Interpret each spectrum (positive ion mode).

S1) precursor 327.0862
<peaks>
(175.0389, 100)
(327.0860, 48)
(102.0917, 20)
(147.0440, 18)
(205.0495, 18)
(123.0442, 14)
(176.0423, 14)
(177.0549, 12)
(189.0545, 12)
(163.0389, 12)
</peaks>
Fragment formulas: 205.0495 C11H9O4+, 189.0545 C11H9O3+, 177.0549 C10H9O3+, 175.0389 C10H7O3+, 147.0440 C9H7O2+, 123.0442 C7H7O2+. Ion formula C18H15O6+; adduct and structure open. Likely class: Flavonoids. Estimated probability 1.00. Elutes at 141 s.

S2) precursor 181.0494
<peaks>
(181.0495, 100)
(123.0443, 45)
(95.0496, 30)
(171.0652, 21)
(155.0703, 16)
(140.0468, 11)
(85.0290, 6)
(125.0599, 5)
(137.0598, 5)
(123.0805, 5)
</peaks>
Fragment formulas: 123.0443 C7H7O2+, 95.0496 C6H7O+, 85.0290 C4H5O2+. Ion formula C9H9O4+; adduct and structure open. Estimated probability 1.00. Elutes at 142 s.

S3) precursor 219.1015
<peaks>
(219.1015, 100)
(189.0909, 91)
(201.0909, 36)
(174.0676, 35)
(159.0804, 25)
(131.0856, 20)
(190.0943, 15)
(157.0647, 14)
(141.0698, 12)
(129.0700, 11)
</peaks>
Main product ions: 201.0909 C13H13O2+, 189.0909 C12H13O2+. Ion formula C13H15O3+; adduct and structure open. Estimated probability 1.00. Elutes at 143 s.

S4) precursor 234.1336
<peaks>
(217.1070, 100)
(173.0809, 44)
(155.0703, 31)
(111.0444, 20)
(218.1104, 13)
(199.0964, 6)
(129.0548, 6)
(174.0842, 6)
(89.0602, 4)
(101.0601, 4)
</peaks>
Fragments: 217.1070 C10H17O5+, 173.0809 C8H13O4+. Ion formula C10H20NO5+; adduct and structure open. Estimated probability 1.00. Elutes at 144 s.

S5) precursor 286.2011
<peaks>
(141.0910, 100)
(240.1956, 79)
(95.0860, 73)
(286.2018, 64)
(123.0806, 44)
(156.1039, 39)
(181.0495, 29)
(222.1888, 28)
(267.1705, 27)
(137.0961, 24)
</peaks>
Fragments: 240.1956 C14H26NO2+, 141.0910 C8H13O2+, 95.0860 C7H11+. Ion formula C15H28NO4+; adduct and structure open. Estimated probability 0.99. Elutes at 149 s.

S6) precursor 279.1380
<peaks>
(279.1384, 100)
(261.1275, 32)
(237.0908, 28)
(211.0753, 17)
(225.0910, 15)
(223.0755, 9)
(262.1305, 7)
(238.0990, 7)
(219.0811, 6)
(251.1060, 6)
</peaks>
Fragment formulas: 261.1275 C19H17O+, 237.0908 C16H13O2+, 225.0910 C15H13O2+, 211.0753 C14H11O2+. Ion formula C19H19O2+; adduct and structure open. Estimated probability 1.00. Elutes at 150 s.

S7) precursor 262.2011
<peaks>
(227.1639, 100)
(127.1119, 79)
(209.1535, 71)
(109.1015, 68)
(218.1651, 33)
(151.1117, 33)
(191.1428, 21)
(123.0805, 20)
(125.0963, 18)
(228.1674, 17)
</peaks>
Fragments: 227.1639 C13H23O3+, 209.1535 C13H21O2+, 127.1119 C8H15O+, 109.1015 C8H13+. Ion C13H28NO4+, likely [M+NH4]+ of C13H24O4; structure open. Estimated probability 0.97. Elutes at 152 s.
Ranked candidates for C13H24O4 [M+NH4]+: CC(=O)CCC(O)C1(C)CCC(C(C)(C)O)O1 0.11; none of these 0.89

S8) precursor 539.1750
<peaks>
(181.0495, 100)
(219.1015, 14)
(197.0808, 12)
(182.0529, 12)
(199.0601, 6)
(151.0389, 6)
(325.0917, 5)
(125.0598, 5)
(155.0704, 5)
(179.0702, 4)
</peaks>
Fragments: 325.0917 C15H17O8+, 219.1015 C13H15O3+, 199.0601 C9H11O5+, 197.0808 C10H13O4+, 181.0495 C9H9O4+, 151.0389 C8H7O3+. Ion C25H31O13+, likely [M+H]+ of C25H30O13; structure open. Likely class: Tannins. Estimated probability 0.99. Elutes at 155 s.
Ranked candidates for C25H30O13 [M+H]+: COc1cc(C(=O)CCO)ccc1OC1OC(COC(=O)c2cc(OC)c(O)c(OC)c2)C(O)C(O)C1O (in silico) 0.09; COc1cc(C(=O)CCOC2OC(COC(=O)c3cc(OC)c(O)c(OC)c3)C(O)C(O)C2O)ccc1O (in silico) 0.03; none of these 0.88

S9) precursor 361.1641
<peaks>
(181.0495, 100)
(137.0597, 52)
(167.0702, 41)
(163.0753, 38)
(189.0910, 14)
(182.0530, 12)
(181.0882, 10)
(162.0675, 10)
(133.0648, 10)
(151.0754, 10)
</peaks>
Fragments: 189.0910 C12H13O2+, 181.0495 C9H9O4+, 167.0702 C9H11O3+, 163.0753 C10H11O2+, 137.0597 C8H9O2+, 133.0648 C9H9O+. Ion formula C20H25O6+; adduct and structure open. Estimated probability 0.99. Elutes at 156 s.

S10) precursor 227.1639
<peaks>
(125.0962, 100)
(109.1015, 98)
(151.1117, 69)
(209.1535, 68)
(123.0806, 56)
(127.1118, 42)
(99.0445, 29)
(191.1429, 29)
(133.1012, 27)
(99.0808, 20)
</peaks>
Fragment formulas: 209.1535 C13H21O2+, 191.1429 C13H19O+, 151.1117 C10H15O+, 127.1118 C8H15O+, 109.1015 C8H13+, 99.0445 C5H7O2+. Ion formula C13H23O3+; adduct and structure open. Estimated probability 1.00. Elutes at 157 s.

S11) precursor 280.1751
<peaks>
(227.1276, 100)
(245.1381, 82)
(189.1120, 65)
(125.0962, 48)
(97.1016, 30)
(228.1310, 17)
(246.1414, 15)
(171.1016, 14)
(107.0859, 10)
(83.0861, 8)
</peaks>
Main product ions: 245.1381 C12H21O5+, 227.1276 C12H19O4+. Ion C12H26NO6+, likely [M+NH4]+ of C12H22O6; structure open. Estimated probability 0.99. Elutes at 161 s.

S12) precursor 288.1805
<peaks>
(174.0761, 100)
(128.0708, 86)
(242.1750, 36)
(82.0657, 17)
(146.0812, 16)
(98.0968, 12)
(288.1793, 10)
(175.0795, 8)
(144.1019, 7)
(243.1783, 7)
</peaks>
Main product ions: 242.1750 C13H24NO3+, 174.0761 C7H12NO4+, 128.0708 C6H10NO2+. Ion C14H26NO5+, likely [M+H]+ of C14H25NO5; structure open. Likely class: Carboxylic acids and derivatives. Estimated probability 0.95. Elutes at 162 s.

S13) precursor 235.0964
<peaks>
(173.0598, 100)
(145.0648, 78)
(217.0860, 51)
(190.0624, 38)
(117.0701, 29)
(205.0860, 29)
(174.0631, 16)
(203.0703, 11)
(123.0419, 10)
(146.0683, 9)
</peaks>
Ion formula C13H15O4+; adduct and structure open. Estimated probability 1.00. Elutes at 162 s.

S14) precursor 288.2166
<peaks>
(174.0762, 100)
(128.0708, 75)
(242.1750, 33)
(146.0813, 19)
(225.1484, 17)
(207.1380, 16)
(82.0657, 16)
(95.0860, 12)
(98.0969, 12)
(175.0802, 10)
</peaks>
Peaks explained: 242.1750 C13H24NO3+, 174.0762 C7H12NO4+. Ion formula C15H30NO4+; adduct and structure open. Estimated probability 0.95. Elutes at 164 s.

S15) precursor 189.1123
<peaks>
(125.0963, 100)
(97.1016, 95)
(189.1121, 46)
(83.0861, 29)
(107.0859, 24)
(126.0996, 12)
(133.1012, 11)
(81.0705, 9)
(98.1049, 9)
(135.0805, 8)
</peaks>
Fragment formulas: 107.0859 C8H11+, 97.1016 C7H13+, 83.0861 C6H11+, 81.0705 C6H9+. Ion formula C9H17O4+; adduct and structure open. Likely class: Fatty Acyls. Estimated probability 1.00. Elutes at 169 s.

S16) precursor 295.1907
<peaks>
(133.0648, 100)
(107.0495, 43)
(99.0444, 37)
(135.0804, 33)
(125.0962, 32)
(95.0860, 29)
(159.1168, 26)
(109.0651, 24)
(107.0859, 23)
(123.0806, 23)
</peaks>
Fragments: 133.0648 C9H9O+, 107.0495 C7H7O+, 99.0444 C5H7O2+. Ion C17H27O4+, likely [M+H]+ of C17H26O4; structure open. Estimated probability 0.98. Elutes at 169 s.

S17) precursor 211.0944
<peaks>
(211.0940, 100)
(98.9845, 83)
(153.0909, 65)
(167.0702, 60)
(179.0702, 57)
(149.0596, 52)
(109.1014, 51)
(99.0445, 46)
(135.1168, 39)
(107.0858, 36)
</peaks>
Ion C9H16NaO4+, likely [M+Na]+ of C9H16O4; structure open. Likely class: Fatty Acyls. Another ion of the same compound would help confirm this. Estimated probability 0.91. Elutes at 170 s.

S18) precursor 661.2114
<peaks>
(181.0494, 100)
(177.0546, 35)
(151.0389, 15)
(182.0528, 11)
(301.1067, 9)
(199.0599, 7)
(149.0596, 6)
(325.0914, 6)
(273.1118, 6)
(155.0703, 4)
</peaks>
Fragment formulas: 301.1067 C17H17O5+, 199.0599 C9H11O5+, 181.0494 C9H9O4+, 177.0546 C10H9O3+, 151.0389 C8H7O3+, 149.0596 C9H9O2+. Ion formula C32H37O15+; adduct and structure open. Estimated probability 0.98. Elutes at 171 s.

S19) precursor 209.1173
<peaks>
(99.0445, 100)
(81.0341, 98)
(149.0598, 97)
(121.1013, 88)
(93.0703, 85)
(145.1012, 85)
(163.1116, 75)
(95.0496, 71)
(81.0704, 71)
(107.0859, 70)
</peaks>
Fragment formulas: 149.0598 C9H9O2+, 99.0445 C5H7O2+, 81.0341 C5H5O+. Ion formula C12H17O3+; adduct and structure open. Estimated probability 1.00. Elutes at 172 s.

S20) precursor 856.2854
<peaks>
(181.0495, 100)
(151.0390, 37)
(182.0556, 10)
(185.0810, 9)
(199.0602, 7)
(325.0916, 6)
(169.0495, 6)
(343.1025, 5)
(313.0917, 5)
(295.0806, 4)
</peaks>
Assigned ions: 325.0916 C15H17O8+, 199.0602 C9H11O5+, 185.0810 C9H13O4+, 181.0495 C9H9O4+, 169.0495 C8H9O4+, 151.0390 C8H7O3+. Ion C38H50NO21+, likely [M+NH4]+ of C38H46O21; structure open. Likely class: Tannins. Estimated probability 0.98. Elutes at 174 s.
Ranked candidates for C38H46O21 [M+NH4]+: COc1cc(C(=O)OCC2OC(Oc3cc(OC)c(OC)c(OC)c3)C(O)C(O)C2O)ccc1OC1OC(COC(=O)c2cc(OC)c(O)c(OC)c2)C(O)C(O)C1O (in silico) 0.11; none of these 0.89

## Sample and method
Species: Homo sapiens
MS platform: Q Exactive
Preparation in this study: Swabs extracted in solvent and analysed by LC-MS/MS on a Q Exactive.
Material: skin swab
Title: MS Group 3 through 3
